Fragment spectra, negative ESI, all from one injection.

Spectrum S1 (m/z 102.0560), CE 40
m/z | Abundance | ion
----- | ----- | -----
61.9891 | 20 | 
73.0297 | 37 | C3H5O2-
74.0250 | 24 | C2H4NO2-
97.0926 | 25 | 
102.0562 | 100 | precursor
Result: Ion formula C4H8NO2-; adduct and structure open. (p = 0.99). RT 0.6 min.

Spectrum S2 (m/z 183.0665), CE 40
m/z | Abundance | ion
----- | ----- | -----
57.0345 | 100 | C3H5O-
59.0138 | 9 | C2H3O2-
68.9960 | 2 | 
69.0349 | 8 | C4H5O-
71.0504 | 5 | C4H7O-
85.0665 | 4 | 
97.0655 | 4 | 
111.0817 | 9 | C7H11O-
112.9859 | 7 | 
113.0611 | 5 | C6H9O2-
123.0820 | 12 | 
139.0768 | 44 | C8H11O2-
139.1132 | 56 | 
141.0924 | 18 | 
163.9282 | 2 | 
164.1160 | 2 | 
165.0925 | 9 | 
183.0673 | 23 | precursor
Result: Ion formula C9H11O4-; adduct and structure open. (p = 0.97). RT 5.2 min.

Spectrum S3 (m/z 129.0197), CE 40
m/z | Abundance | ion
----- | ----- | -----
84.9437 | 51 | 
85.0300 | 100 | C4H5O2-
85.0663 | 9 | 
88.0406 | 6 | 
95.9654 | 6 | 
101.0611 | 11 | 
129.0197 | 61 | precursor
Result: Likely formula C5H6O4 ([M-H]-, ion C5H5O4-). (p = 0.98). RT 3.9 min.
Ranked candidates for C5H6O4 [M-H]-: Itaconic acid, C=C(CC(=O)O)C(=O)O 29% | 2-(4-oxooxetan-2-yl)acetic acid, O=C(O)CC1CC(=O)O1 4% | O=C1CCC(C(=O)O)O1 3% | other 64%

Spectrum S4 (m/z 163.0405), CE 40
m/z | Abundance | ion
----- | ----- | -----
57.0239 | 9 | 
59.0138 | 100 | C2H3O2-
61.9883 | 42 | 
80.9173 | 74 | 
80.9653 | 14 | 
84.0650 | 11 | 
93.0347 | 15 | C6H5O-
121.0297 | 98 | C7H5O2-
138.0567 | 23 | 
149.0101 | 31 | 
Result: Ion formula C9H7O3-; adduct and structure open. (p = 0.97). RT 5.3 min.

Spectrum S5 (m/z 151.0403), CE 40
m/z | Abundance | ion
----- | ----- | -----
59.0136 | 62 | C2H3O2-
74.8794 | 39 | 
79.9577 | 70 | 
91.0556 | 44 | 
107.0504 | 72 | C7H7O-
136.0169 | 100 | C7H4O3-•
151.0406 | 98 | precursor
Result: Likely formula C8H8O3 ([M-H]-, ion C8H7O3-). (p = 0.93). RT 4.9 min.
Ranked candidates for C8H8O3 [M-H]-: Vanillin, COc1cc(C=O)ccc1O 16% | 3,4-Methylenedioxyanisole, COc1ccc2c(c1)OCO2 10% | 2-Hydroxy-5-methoxybenzaldehyde, COc1ccc(O)c(C=O)c1 9% | Ortho-Vanillin, COc1cccc(C=O)c1O 7% | other 58%

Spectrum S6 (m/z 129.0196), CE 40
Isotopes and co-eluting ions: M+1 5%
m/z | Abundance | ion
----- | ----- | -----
85.0300 | 100 | C4H5O2-
86.0335 | 2 | 
87.9841 | 1 | 
88.0406 | 1 | 
97.9875 | 1 | 
129.0198 | 11 | precursor
Result: Likely formula C5H6O4 ([M-H]-, ion C5H5O4-). (p = 0.99). RT 5.3 min.
Ranked candidates for C5H6O4 [M-H]-: Itaconic acid, C=C(CC(=O)O)C(=O)O 39% | O=C1CCC(C(=O)O)O1 7% | 3-hydroxy-4-oxopent-2-enoic acid, CC(=O)C(O)=CC(=O)O 7% | other 47%

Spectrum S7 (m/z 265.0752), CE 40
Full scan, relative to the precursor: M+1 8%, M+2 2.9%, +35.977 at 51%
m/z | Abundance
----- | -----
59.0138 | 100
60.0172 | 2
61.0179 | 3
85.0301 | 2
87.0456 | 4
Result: No annotation. RT 1.4 min.

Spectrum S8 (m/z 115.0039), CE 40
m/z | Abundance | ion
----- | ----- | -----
71.0141 | 100 | C3H3O2-
71.0503 | 6 | 
94.8817 | 5 | 
115.0041 | 35 | precursor
Result: Likely formula C4H4O4 ([M-H]-, ion C4H3O4-). (p = 0.96). RT 3.7 min.
Ranked candidates for C4H4O4 [M-H]-: Fumaric acid, O=C(O)C=CC(=O)O 22% | 3-hydroxy-4-oxobut-2-enoic acid, O=CC(O)=CC(=O)O 6% | 2-methyl-3-oxooxirane-2-carboxylic acid, CC1(C(=O)O)OC1=O 4% | other 68%

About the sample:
Organism: Mus musculus
MS platform: Thermo Q Exactive Plus Orbitrap
Preparation in this study: BMDMs extracted with cold 80:20 methanol/water; HILIC XBridge Amide column, pH 9 ammonium acetate/hydroxide and acetonitrile gradient; Q Exactive, positive/negative polarity switching, data-dependent MS2.
Genotype: wild type
Treatment: untreated
Material: bone marrow-derived macrophages
Sample: chromatography: HILIC; XBridge Amide (100 x 4.6mm, 3.5um)
Study: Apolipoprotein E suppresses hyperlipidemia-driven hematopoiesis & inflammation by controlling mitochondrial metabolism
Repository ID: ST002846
